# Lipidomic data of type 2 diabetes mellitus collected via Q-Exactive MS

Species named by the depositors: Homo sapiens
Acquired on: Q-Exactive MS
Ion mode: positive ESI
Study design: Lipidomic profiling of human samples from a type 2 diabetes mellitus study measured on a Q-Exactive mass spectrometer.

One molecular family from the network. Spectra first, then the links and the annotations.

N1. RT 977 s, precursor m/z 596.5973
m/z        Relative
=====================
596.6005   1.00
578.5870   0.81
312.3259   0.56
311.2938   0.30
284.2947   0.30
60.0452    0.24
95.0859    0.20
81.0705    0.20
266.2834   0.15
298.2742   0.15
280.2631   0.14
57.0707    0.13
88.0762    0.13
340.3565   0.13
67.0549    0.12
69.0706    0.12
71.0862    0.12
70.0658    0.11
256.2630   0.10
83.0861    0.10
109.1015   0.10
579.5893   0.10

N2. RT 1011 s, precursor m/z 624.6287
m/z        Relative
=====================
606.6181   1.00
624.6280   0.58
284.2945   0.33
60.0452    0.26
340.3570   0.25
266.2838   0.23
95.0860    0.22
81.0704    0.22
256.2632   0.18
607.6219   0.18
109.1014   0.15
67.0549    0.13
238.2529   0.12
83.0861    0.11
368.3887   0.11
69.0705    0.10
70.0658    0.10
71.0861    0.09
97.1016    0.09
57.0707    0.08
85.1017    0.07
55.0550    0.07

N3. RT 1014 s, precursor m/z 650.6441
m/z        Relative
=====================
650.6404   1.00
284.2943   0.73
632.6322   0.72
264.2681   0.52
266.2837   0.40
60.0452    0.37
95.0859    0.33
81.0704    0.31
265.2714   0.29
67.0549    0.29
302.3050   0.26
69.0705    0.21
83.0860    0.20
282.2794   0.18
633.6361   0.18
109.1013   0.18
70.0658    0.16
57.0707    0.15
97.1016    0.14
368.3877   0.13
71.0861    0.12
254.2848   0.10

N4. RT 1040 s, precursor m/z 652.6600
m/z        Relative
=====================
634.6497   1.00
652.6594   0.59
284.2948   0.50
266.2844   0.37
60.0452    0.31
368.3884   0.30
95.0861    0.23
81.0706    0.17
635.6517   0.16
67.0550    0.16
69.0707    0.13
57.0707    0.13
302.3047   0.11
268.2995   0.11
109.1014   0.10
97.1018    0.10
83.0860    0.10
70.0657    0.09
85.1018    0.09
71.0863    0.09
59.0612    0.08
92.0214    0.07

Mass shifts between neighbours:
N4 - N2: 28.0312 (+C2H4)
N2 - N1: 28.0314 (+C2H4)
N4 - N3: 2.0159 (+H2)

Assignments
N2: Lipid Cer 40:0;O2 (C40H81NO3, [M+H]+); chains and positions are not fixed.
N4: Assigned ions: 634.6497 C42H84NO2+, 284.2948 C18H38NO+. Level 3: C42H85NO3 | [M+H]+ | Cer 42:0;O2 or isomer. Only the total of carbons and double bonds is known.
N1: Fragments: 578.5870 C38H76NO2+, 284.2947 C18H38NO+. Lipid Cer 38:0;O2 (C38H77NO3, [M+H]+); chains and positions are not fixed. (p = 0.96)
N3: Fragments: 95.0859 C7H11+, 81.0704 C6H9+, 60.0452 C2H6NO+. Level 3: Cer 18:1;O2/24:0 | C42H83NO3 | [M+H]+.
